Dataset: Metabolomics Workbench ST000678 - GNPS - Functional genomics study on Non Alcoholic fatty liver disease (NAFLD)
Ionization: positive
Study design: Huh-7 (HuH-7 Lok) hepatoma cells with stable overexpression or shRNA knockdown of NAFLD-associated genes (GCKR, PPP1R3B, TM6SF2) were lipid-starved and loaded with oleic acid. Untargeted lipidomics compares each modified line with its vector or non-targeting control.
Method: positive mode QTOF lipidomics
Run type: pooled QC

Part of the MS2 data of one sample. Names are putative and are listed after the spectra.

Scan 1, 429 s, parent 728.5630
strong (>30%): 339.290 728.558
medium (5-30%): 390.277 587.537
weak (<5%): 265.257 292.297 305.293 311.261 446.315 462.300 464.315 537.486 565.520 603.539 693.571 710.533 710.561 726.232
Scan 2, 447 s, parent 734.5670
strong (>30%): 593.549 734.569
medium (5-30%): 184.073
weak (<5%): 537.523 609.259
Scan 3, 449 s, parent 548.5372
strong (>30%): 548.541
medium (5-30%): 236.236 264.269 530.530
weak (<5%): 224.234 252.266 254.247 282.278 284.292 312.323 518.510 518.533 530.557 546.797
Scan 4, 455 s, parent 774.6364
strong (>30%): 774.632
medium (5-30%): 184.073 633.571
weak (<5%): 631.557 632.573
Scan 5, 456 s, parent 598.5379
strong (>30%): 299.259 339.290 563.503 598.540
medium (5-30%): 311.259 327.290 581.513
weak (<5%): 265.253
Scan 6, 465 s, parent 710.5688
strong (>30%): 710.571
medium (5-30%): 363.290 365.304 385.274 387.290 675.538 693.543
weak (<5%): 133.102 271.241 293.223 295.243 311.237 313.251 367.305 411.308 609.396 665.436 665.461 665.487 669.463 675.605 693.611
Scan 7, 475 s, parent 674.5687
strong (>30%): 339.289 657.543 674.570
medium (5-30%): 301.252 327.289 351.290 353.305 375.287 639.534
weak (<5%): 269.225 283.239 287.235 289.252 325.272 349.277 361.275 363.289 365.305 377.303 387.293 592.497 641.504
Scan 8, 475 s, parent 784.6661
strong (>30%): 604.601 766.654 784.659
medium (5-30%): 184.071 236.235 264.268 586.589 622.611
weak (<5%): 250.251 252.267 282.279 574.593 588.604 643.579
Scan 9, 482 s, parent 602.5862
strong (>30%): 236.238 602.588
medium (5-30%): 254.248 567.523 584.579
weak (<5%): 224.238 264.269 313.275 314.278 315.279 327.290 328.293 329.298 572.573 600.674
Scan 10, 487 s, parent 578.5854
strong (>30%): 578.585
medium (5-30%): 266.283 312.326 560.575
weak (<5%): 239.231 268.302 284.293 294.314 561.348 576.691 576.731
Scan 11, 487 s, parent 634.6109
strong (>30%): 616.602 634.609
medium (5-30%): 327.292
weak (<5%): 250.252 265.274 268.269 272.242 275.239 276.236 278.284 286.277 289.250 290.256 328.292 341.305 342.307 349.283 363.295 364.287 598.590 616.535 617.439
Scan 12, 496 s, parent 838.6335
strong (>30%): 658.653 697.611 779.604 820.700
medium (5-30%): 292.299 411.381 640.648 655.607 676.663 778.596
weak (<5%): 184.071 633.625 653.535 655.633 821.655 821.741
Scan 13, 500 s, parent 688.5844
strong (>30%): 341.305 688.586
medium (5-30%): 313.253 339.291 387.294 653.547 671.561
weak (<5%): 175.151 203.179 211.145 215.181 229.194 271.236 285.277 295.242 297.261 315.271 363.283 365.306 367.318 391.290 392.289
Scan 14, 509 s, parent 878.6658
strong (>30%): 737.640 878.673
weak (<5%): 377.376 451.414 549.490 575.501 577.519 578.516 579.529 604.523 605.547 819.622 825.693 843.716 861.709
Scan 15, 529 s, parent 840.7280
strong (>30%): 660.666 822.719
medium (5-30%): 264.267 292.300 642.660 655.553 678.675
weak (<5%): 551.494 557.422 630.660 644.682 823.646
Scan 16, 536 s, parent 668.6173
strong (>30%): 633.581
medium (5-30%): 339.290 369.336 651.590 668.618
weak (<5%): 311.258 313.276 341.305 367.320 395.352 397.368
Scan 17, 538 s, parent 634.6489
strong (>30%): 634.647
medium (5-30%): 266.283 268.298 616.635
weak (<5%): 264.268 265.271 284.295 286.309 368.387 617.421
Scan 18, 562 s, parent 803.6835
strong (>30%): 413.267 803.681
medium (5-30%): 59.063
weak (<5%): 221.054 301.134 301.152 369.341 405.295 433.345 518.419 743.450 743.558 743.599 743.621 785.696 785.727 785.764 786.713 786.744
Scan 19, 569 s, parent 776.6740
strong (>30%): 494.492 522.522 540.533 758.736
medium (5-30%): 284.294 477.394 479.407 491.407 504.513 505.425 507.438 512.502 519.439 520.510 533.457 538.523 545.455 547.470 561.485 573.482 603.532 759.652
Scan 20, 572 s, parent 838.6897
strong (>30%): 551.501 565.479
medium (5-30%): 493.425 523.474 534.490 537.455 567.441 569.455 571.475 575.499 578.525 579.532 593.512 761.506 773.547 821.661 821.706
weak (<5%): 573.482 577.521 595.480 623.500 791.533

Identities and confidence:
1 (728.5630): Lipid PE O-36:3 (C41H78NO7P, [M+H]+); chains and positions are not fixed.
Fragment ions: m/z 339.290 C21H39O3+; m/z 462.300 C23H45NO6P+; m/z 587.537 C39H71O3+; m/z 728.558 C41H79NO7P+ precursor
2 (734.5670): The ion is C40H81NO8P+. Likely class: Glycerophospholipids.
Fragment ions: m/z 184.073 C5H15NO4P+; m/z 593.549 C38H73O4+; m/z 734.569 C40H81NO8P+ precursor
3 (548.5372): Cer 36:1;O2, C36H71NO3, [M+H-H2O]+; ceramide by its class-specific fragments. Only the total of carbons and double bonds is known.
Fragment ions: m/z 236.236 C16H30N+; m/z 254.247 C16H32NO+; m/z 264.269 C18H34N+; m/z 282.278 C18H36NO+; m/z 530.530 C36H68NO+ loss of H2O; m/z 548.541 C36H70NO2+ precursor
4 (774.6364): Lipid PC O-36:1 (C44H88NO7P, [M+H]+); chains and positions are not fixed.
Fragment ions: m/z 184.073 C5H15NO4P+; m/z 632.573 C37H79NO4P+; m/z 774.632 C44H89NO7P+ precursor
5 (598.5379): DG 33:1, C36H68O5, [M+NH4]+; diacylglycerol by its class-specific fragments.
Fragment ions: m/z 299.259 C18H35O3+; m/z 311.259 C19H35O3+; m/z 327.290 C20H39O3+; m/z 339.290 C21H39O3+; m/z 563.503 C36H67O4+ loss of H2O + NH3; m/z 581.513 C36H69O5+ loss of NH3; m/z 598.540 C36H72NO5+ precursor
6 (710.5688): diacylglycerol; DG 42:8; C45H72O5; [M+NH4]+.
Fragment ions: m/z 133.102 C10H13+; m/z 271.241 C20H31+; m/z 295.243 C22H31+; m/z 311.237 C22H31O+; m/z 313.251 C22H33O+; m/z 363.290 C23H39O3+; m/z 365.304 C23H41O3+; m/z 385.274 C25H37O3+; m/z 387.290 C25H39O3+; m/z 411.308 C24H43O5+; m/z 675.538 C45H71O4+ loss of H2O + NH3; m/z 693.543 C45H73O5+ loss of NH3; m/z 710.571 C45H76NO5+ precursor
7 (674.5687): Level 3: DG 39:5 | C42H72O5 | [M+NH4]+. Only the total of carbons and double bonds is known.
Fragment ions: m/z 287.235 C20H31O+; m/z 301.252 C21H33O+; m/z 325.272 C20H37O3+; m/z 327.289 C20H39O3+; m/z 339.289 C21H39O3+; m/z 351.290 C22H39O3+; m/z 353.305 C22H41O3+; m/z 361.275 C23H37O3+; m/z 363.289 C23H39O3+; m/z 365.305 C23H41O3+; m/z 375.287 C24H39O3+; m/z 592.497 C36H66NO5+ loss of C6H10; m/z 639.534 C42H71O4+ loss of H2O + NH3; m/z 657.543 C42H73O5+ loss of NH3; m/z 674.570 C42H76NO5+ precursor
8 (784.6661): Level 4: C46H89NO8 | [M+H]+.
Fragment ions: m/z 264.268 C18H34N+; m/z 586.589 C40H76NO+; m/z 604.601 C40H78NO2+; m/z 622.611 C40H80NO3+; m/z 766.654 C46H88NO7+ loss of H2O; m/z 784.659 C46H90NO8+ precursor
9 (602.5862): The ion is C40H76NO2+. Likely class: Sphingolipids.
Fragment ions: m/z 224.238 C15H30N+; m/z 236.238 C16H30N+; m/z 254.248 C16H32NO+; m/z 264.269 C18H34N+; m/z 572.573 C39H74NO+ loss of CH2O; m/z 584.579 C40H74NO+ loss of H2O; m/z 602.588 C40H76NO2+ precursor
10 (578.5854): The ion is C38H76NO2+.
Fragment ions: m/z 266.283 C18H36N+; m/z 284.293 C18H38NO+; m/z 312.326 C20H42NO+; m/z 560.575 C38H74NO+ loss of H2O; m/z 578.585 C38H76NO2+ precursor
11 (634.6109): Likely formula C41H79NO3 ([M+H]+, ion C41H80NO3+). Likely class: Sphingolipids.
Fragment ions: m/z 250.252 C17H32N+; m/z 278.284 C19H36N+; m/z 289.250 C20H33O+; m/z 327.292 C23H37N+•; m/z 598.590 C41H76NO+ loss of 2 H2O; m/z 616.602 C41H78NO2+ loss of H2O; m/z 634.609 C41H80NO3+ precursor
12 (838.6335): [M+H]+ of PE 43:4, C48H88NO8P (rule-based lipid annotation).
Fragment ions: m/z 292.299 C20H38N+; m/z 411.381 C26H51O3+; m/z 676.663 C44H86NO3+; m/z 697.611 C46H81O4+
13 (688.5844): Likely formula C43H74O5 ([M+NH4]+, ion C43H78NO5+). Likely class: Glycerolipids.
Fragment ions: m/z 295.242 C22H31+; m/z 313.253 C22H33O+; m/z 341.305 C21H41O3+; m/z 365.306 C23H41O3+; m/z 653.547 C43H73O4+ loss of H2O + NH3; m/z 671.561 C43H75O5+ loss of NH3; m/z 688.586 C43H78NO5+ precursor
14 (878.6658): phosphatidylethanolamine; PE 46:5; C51H92NO8P; [M+H]+.
Fragment ions: m/z 451.414 C29H55O3+; m/z 577.519 C37H69O4+; m/z 578.516 C36H68NO4+; m/z 605.547 C39H73O4+; m/z 819.622 C49H88O7P+ loss of C2H5NO
15 (840.7280): Likely formula C50H97NO8 ([M+H]+, ion C50H98NO8+). Likely class: Sphingolipids.
Fragment ions: m/z 264.267 C18H34N+; m/z 292.300 C20H38N+; m/z 655.553 C39H75O7+; m/z 660.666 C44H86NO2+; m/z 678.675 C44H88NO3+; m/z 822.719 C50H96NO7+ loss of H2O
16 (668.6173): Likely formula C41H78O5 ([M+NH4]+, ion C41H82NO5+). Likely class: Glycerolipids.
Fragment ions: m/z 339.290 C21H39O3+; m/z 369.336 C23H45O3+; m/z 633.581 C41H77O4+ loss of H2O + NH3; m/z 651.590 C41H79O5+ loss of NH3; m/z 668.618 C41H82NO5+ precursor
17 (634.6489): The ion is C42H84NO2+.
Fragment ions: m/z 264.268 C18H34N+; m/z 266.283 C18H36N+; m/z 268.298 C18H38N+; m/z 284.295 C18H38NO+; m/z 286.309 C18H40NO+; m/z 368.387 C24H50NO+; m/z 616.635 C42H82NO+ loss of H2O; m/z 634.647 C42H84NO2+ precursor
18 (803.6835): The ion is C49H91N2O6+. Another ion of the same compound would help confirm this.
Fragment ions: m/z 743.621 C47H83O6+ loss of C2H8N2; m/z 803.681 C49H91N2O6+ precursor
19 (776.6740): The ion is C48H90NO6+. Likely class: Glycerolipids.
Fragment ions: m/z 284.294 C18H38NO+; m/z 477.394 C30H53O4+; m/z 479.407 C30H55O4+; m/z 491.407 C31H55O4+; m/z 494.492 C32H64NO2+; m/z 504.513 C34H66NO+; m/z 505.425 C32H57O4+; m/z 507.438 C32H59O4+; m/z 512.502 C32H66NO3+; m/z 519.439 C33H59O4+; m/z 520.510 C34H66NO2+; m/z 522.522 C34H68NO2+; m/z 533.457 C34H61O4+; m/z 538.523 C34H68NO3+; m/z 540.533 C34H70NO3+; m/z 545.455 C35H61O4+; m/z 547.470 C35H63O4+; m/z 561.485 C36H65O4+; m/z 603.532 C39H71O4+; m/z 759.652 C48H87O6+ loss of NH3
20 (838.6897): Likely formula C53H88O6 ([M+NH4]+, ion C53H92NO6+). Likely class: Glycerolipids.
Fragment ions: m/z 493.425 C31H57O4+; m/z 534.490 C34H64NO3+; m/z 551.501 C35H67O4+; m/z 565.479 C35H65O5+; m/z 567.441 C37H59O4+; m/z 569.455 C37H61O4+; m/z 571.475 C37H63O4+; m/z 575.499 C37H67O4+; m/z 579.532 C37H71O4+; m/z 593.512 C37H69O5+; m/z 821.661 C53H89O6+ loss of NH3
